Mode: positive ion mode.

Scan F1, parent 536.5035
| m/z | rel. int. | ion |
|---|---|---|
| 56.0501 | 3 |  |
| 67.0546 | 4 |  |
| 81.0702 | 5 | C6H9+ |
| 82.0654 | 5 | C5H8N+ |
| 93.0700 | 4 |  |
| 95.0857 | 5 | C7H11+ |
| 97.1012 | 3 |  |
| 107.0858 | 3 |  |
| 109.1012 | 5 | C8H13+ |
| 252.2689 | 24 | C17H34N+ |
| 262.2533 | 14 | C18H32N+ |
| 264.2690 | 100 | C18H34N+ |
| 265.2722 | 21 |  |
| 282.2791 | 9 | C18H36NO+ |
Which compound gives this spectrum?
Fragments are those of a ceramide. Mass fits Cer 18:1;O2/16:1, C34H65NO3, as [M+H]+. Double-bond positions are not determined. Retention 7.4 min.

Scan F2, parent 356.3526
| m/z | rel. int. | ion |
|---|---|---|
| 60.0448 | 11 | C2H6NO+ |
| 62.0606 | 100 | C2H8NO+ |
| 69.0702 | 8 | C5H9+ |
| 71.0859 | 10 | C5H11+ |
| 81.0701 | 7 | C6H9+ |
| 91.8919 | 19 |  |
| 95.0856 | 16 | C7H11+ |
| 135.1169 | 8 | C10H15+ |
| 258.2912 | 7 |  |
| 301.8969 | 6 |  |
| 315.2018 | 7 |  |
| 334.2005 | 7 |  |
| 339.3251 | 8 |  |
| 356.3523 | 18 | C22H46NO2+ (precursor) |
Identity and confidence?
N-acylethanolamine; NAE 20:0; C22H45NO2; [M+H]+. Branching and the place of the chain on the backbone are not determined. Retention 7.1 min.

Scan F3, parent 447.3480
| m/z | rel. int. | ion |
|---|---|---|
| 55.0548 | 12 | C4H7+ |
| 57.0704 | 12 | C4H9+ |
| 69.0703 | 38 | C5H9+ |
| 71.0860 | 13 | C5H11+ |
| 81.0701 | 20 | C6H9+ |
| 83.0857 | 30 | C6H11+ |
| 95.0857 | 21 | C7H11+ |
| 97.1014 | 18 | C7H13+ |
| 109.1013 | 25 | C8H13+ |
| 111.1170 | 13 | C8H15+ |
| 151.0756 | 15 | C9H11O2+ |
| 165.0912 | 42 | C10H13O2+ |
| 166.0946 | 24 |  |
| 167.0705 | 100 | C9H11O3+ |
Which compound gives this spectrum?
Composition C28H47O4+; not identified further. Retention 6.8 min.

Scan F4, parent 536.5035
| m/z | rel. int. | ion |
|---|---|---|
| 81.0527 | 4 |  |
| 236.2379 | 7 | C16H30N+ |
| 250.2529 | 13 | C17H32N+ |
| 262.2534 | 100 | C18H32N+ |
| 263.2566 | 20 |  |
| 264.2695 | 34 | C18H34N+ |
| 280.2635 | 6 | C18H34NO+ |
| 282.2796 | 6 | C18H36NO+ |
Best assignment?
ceramide; Cer 34:2;O2; C34H65NO3; [M+H]+. Sum composition; the individual chains are not resolved. Retention 7.1 min.

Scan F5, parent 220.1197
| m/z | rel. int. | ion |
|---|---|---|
| 98.0714 | 15 | C4H8N3+ |
| 110.0714 | 33 | C5H8N3+ |
| 111.0917 | 17 | C6H11N2+ |
| 112.0872 | 26 | C5H10N3+ |
| 124.0869 | 18 | C6H10N3+ |
| 136.0873 | 35 | C7H10N3+ |
| 137.0825 | 73 | C6H9N4+ |
| 138.1027 | 20 | C7H12N3+ |
| 161.0823 | 38 | C8H9N4+ |
| 177.1136 | 16 |  |
| 178.1089 | 100 | C8H12N5+ |
| 179.0930 | 56 | C8H11N4O+ |
| 202.1090 | 20 | C10H12N5+ |
| 220.1199 | 25 | C10H14N5O+ (precursor) |
Best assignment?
Best ion formula, uncertain: C10H14N5O+. Retention 7.5 min.

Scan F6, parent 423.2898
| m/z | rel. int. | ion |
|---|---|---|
| 69.0702 | 24 | C5H9+ |
| 81.0701 | 18 | C6H9+ |
| 89.0599 | 88 |  |
| 95.0856 | 17 | C7H11+ |
| 107.0857 | 25 | C8H11+ |
| 109.1014 | 25 | C8H13+ |
| 133.0862 | 49 |  |
| 135.1170 | 15 | C10H15+ |
| 149.0236 | 100 | C8H5O3+ |
| 149.0964 | 24 | C10H13O+ |
| 151.0755 | 22 | C9H11O2+ |
| 167.0703 | 23 | C9H11O3+ |
| 189.1275 | 17 | C13H17O+ |
| 239.1493 | 55 |  |
Identity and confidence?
Composition C28H39O3+; not identified further. Another ion of the same compound would help confirm this. Retention 6.2 min.

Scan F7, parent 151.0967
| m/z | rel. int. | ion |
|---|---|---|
| 58.0657 | 9 |  |
| 59.0735 | 9 |  |
| 82.0141 | 5 |  |
| 86.9928 | 5 |  |
| 89.0599 | 100 | C4H9O2+ |
| 90.0631 | 4 |  |
| 91.8922 | 6 |  |
| 100.0244 | 20 |  |
| 105.0034 | 7 |  |
| 107.0854 | 4 |  |
| 110.0089 | 8 |  |
| 124.0760 | 7 |  |
| 128.0194 | 31 |  |
| 129.0200 | 6 |  |
Identity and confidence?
Composition C6H15O4+; not identified further. Likely class: Organooxygen compounds. May be an in-source fragment. Retention 6.2 min.

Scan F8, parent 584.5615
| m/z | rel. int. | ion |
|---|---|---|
| 60.0450 | 70 | C2H6NO+ |
| 67.0547 | 32 | C5H7+ |
| 69.0703 | 34 | C5H9+ |
| 81.0702 | 58 | C6H9+ |
| 83.0857 | 29 | C6H11+ |
| 91.8923 | 21 |  |
| 95.0856 | 39 | C7H11+ |
| 97.1013 | 27 | C7H13+ |
| 109.1015 | 31 | C8H13+ |
| 264.2697 | 29 | C18H34N+ |
| 266.2847 | 51 | C18H36N+ |
| 284.2953 | 100 | C18H38NO+ |
| 548.5408 | 46 | C36H70NO2+ |
| 549.5436 | 21 |  |
What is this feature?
Ion C36H74NO4+, likely [M+H]+ of C36H73NO4; structure open. Likely class: Sphingolipids. Retention 8.0 min.

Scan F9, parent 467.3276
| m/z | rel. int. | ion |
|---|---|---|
| 89.0598 | 26 |  |
| 91.8917 | 5 |  |
| 97.1013 | 4 |  |
| 109.1014 | 5 | C8H13+ |
| 130.0652 | 9 | C9H8N+ |
| 132.0808 | 3 | C9H10N+ |
| 133.0862 | 23 |  |
| 146.0603 | 14 | C9H8NO+ |
| 151.0755 | 5 |  |
| 159.0919 | 35 | C10H11N2+ |
| 188.0707 | 100 | C11H10NO2+ |
| 189.0743 | 12 |  |
| 205.0973 | 35 | C11H13N2O2+ |
| 283.1757 | 14 |  |
What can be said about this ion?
[M+H]+ of C29H42N2O3. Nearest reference: FA 18:2 amide of tryptophan; the fit is partial. Compound class: N-acyl amide. Retention 6.3 min.

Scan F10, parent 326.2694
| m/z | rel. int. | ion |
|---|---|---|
| 62.0605 | 100 | C2H8NO+ |
| 67.0546 | 18 | C5H7+ |
| 69.0703 | 12 | C5H9+ |
| 79.0545 | 16 | C6H7+ |
| 81.0702 | 30 | C6H9+ |
| 93.0700 | 24 | C7H9+ |
| 95.0857 | 26 | C7H11+ |
| 97.1013 | 11 | C7H13+ |
| 107.0857 | 23 | C8H11+ |
| 109.1014 | 20 | C8H13+ |
| 121.1013 | 21 | C9H13+ |
| 133.1013 | 11 | C10H13+ |
| 135.1170 | 23 | C10H15+ |
| 149.1327 | 11 | C11H17+ |
Annotation?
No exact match. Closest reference: NAE 18:2 ([M+H]+ 324.2897), shifted by +1.9793 (+O -CH2). 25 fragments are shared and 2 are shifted. That gives C19H35NO3 ([M+H]+). The link is tentative. Retention 6.2 min.

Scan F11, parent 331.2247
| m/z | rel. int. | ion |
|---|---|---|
| 89.0599 | 2 |  |
| 105.0336 | 3 | C7H5O+ |
| 149.0600 | 46 | C9H9O2+ |
| 150.0633 | 3 |  |
| 151.0968 | 1 |  |
| 331.2248 | 100 | C19H32NaO3+ (precursor) |
Identity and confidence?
Composition C19H32NaO3+; not identified further. Another ion of the same compound would help confirm this. Retention 6.2 min.

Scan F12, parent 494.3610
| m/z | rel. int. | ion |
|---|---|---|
| 62.0606 | 6 |  |
| 69.0703 | 6 |  |
| 81.0701 | 7 |  |
| 83.0858 | 7 |  |
| 84.0809 | 11 |  |
| 89.0598 | 7 |  |
| 109.1015 | 6 |  |
| 155.0105 | 15 | C3H8O5P+ |
| 322.3472 | 100 | C22H44N+ |
| 323.3511 | 23 |  |
| 340.3578 | 45 | C22H46NO+ |
| 341.3603 | 8 |  |
| 476.3501 | 8 | C25H51NO5P+ |
| 494.3607 | 12 | C25H53NO6P+ (precursor) |
What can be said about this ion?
Tentative: LPE O-20:1 (C25H52NO6P, [M+H]+). Double-bond position and branching are not determined. Retention 6.3 min.

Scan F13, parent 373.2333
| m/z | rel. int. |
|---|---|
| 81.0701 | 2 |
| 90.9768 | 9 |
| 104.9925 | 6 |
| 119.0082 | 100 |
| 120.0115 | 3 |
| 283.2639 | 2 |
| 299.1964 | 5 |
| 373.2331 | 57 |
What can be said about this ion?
No annotation. Retention 6.8 min.

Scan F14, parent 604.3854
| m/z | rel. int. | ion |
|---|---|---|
| 81.0702 | 6 | C6H9+ |
| 87.0442 | 52 | C4H7O2+ |
| 95.0857 | 7 | C7H11+ |
| 104.1071 | 24 |  |
| 121.0650 | 17 | C8H9O+ |
| 121.1015 | 8 | C9H13+ |
| 163.0755 | 12 | C10H11O2+ |
| 177.1276 | 100 | C12H17O+ |
| 178.1311 | 11 |  |
| 184.0733 | 14 | C9H12O4+• |
| 207.1018 | 62 | C12H15O3+ |
| 219.1381 | 8 | C14H19O2+ |
| 263.1645 | 64 | C16H23O3+ |
| 264.1678 | 11 |  |
Best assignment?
Composition C34H54NO8+; not identified further. Retention 6.8 min.

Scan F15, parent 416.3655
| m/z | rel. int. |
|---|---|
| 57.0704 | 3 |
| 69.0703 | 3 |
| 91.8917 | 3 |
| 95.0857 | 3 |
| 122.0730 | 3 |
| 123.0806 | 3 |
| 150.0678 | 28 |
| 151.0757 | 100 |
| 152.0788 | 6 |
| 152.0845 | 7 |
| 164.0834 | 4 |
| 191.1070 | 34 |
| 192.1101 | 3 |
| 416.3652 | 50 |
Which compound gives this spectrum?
Not annotated. Retention 6.6 min.

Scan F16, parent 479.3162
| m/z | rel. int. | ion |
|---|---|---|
| 81.0702 | 14 | C6H9+ |
| 93.0700 | 11 | C7H9+ |
| 95.0857 | 18 | C7H11+ |
| 107.0857 | 18 | C8H11+ |
| 109.1014 | 30 | C8H13+ |
| 119.0858 | 9 | C9H11+ |
| 121.1014 | 12 | C9H13+ |
| 127.1120 | 16 | C8H15O+ |
| 133.1016 | 11 | C10H13+ |
| 135.1171 | 27 | C10H15+ |
| 153.1277 | 10 | C10H17O+ |
| 165.0913 | 100 | C10H13O2+ |
| 187.0756 | 55 | C12H11O2+ |
| 189.1641 | 11 | C14H21+ |
Identity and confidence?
Best ion formula, uncertain: C31H43O4+. Another ion of the same compound would help confirm this. Retention 6.4 min.

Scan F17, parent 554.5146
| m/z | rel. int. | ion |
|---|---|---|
| 60.0450 | 6 | C2H6NO+ |
| 67.0546 | 4 |  |
| 76.0396 | 7 | C2H6NO2+ |
| 81.0702 | 5 | C6H9+ |
| 82.0653 | 5 | C5H8N+ |
| 83.0857 | 4 | C6H11+ |
| 95.0857 | 5 | C7H11+ |
| 109.1015 | 4 |  |
| 121.1014 | 5 | C9H13+ |
| 252.2690 | 22 | C17H34N+ |
| 253.2723 | 4 |  |
| 264.2690 | 100 | C18H34N+ |
| 265.2723 | 18 |  |
| 282.2795 | 9 | C18H36NO+ |
What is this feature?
Ion C34H68NO4+, likely [M+H]+ of C34H67NO4; structure open. Retention 7.4 min.

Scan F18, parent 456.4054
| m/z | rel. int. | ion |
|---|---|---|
| 60.0813 | 11 | C3H10N+ |
| 71.0860 | 3 |  |
| 81.0702 | 8 | C6H9+ |
| 85.0286 | 100 | C4H5O2+ |
| 93.0701 | 5 | C7H9+ |
| 95.0857 | 8 | C7H11+ |
| 107.0857 | 4 | C8H11+ |
| 109.1015 | 6 | C8H13+ |
| 121.1014 | 4 | C9H13+ |
| 133.1014 | 3 |  |
| 135.1170 | 4 |  |
| 165.0914 | 14 | C10H13O2+ |
| 205.1227 | 6 | C13H17O2+ |
| 456.4055 | 23 | C27H54NO4+ (precursor) |
Which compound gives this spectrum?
CAR 20:0, C27H53NO4, [M+H]+; acylcarnitine by its class-specific fragments. Retention 6.4 min.

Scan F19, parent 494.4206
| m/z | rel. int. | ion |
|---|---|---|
| 69.0703 | 20 | C5H9+ |
| 81.0702 | 11 | C6H9+ |
| 83.0858 | 14 | C6H11+ |
| 89.0599 | 30 |  |
| 104.9926 | 11 |  |
| 133.0861 | 14 |  |
| 149.0964 | 8 | C10H13O+ |
| 165.0913 | 100 | C10H13O2+ |
| 166.0947 | 10 |  |
| 205.1225 | 14 | C13H17O2+ |
| 283.1757 | 15 |  |
| 359.2177 | 22 |  |
| 427.3582 | 24 | C29H47O2+ |
| 428.3611 | 15 |  |
Best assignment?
Ion C30H56NO4+, likely [M+NH4]+ of C30H52O4; structure open. Likely class: Prenol lipids. Retention 6.6 min.

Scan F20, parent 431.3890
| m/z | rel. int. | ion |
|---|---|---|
| 69.0703 | 4 |  |
| 83.0857 | 3 |  |
| 95.0856 | 4 |  |
| 109.1013 | 3 |  |
| 119.0857 | 7 | C9H11+ |
| 135.0806 | 3 |  |
| 149.0963 | 100 | C10H13O+ |
| 150.0997 | 12 |  |
| 151.0756 | 4 | C9H11O2+ |
| 175.1121 | 7 | C12H15O+ |
| 189.1276 | 69 | C13H17O+ |
| 190.1309 | 9 |  |
| 203.1432 | 7 | C14H19O+ |
| 413.3775 | 3 |  |
Identity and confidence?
Composition C29H51O2+; not identified further. Retention 6.5 min.

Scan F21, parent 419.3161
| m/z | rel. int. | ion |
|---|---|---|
| 57.0704 | 31 | C4H9+ |
| 69.0702 | 3 |  |
| 71.0859 | 63 | C5H11+ |
| 72.0893 | 4 |  |
| 73.9460 | 2 |  |
| 85.1014 | 29 | C6H13+ |
| 116.8911 | 2 |  |
| 133.1015 | 3 |  |
| 149.0235 | 100 | C8H5O3+ |
| 150.0270 | 10 |  |
| 171.1379 | 5 | C10H19O2+ |
| 175.1113 | 3 |  |
| 186.8755 | 2 |  |
| 249.0357 | 2 |  |
Which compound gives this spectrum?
Formula only (level 4): ion C26H43O4+; adduct uncertain. Retention 7.6 min.

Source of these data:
Species: Mus musculus
Instrument: Q Exactive
Material: feces
Method: C18 positive mode DDA Q Exactive
Title: Maternal Infant Mouse Antibiotics
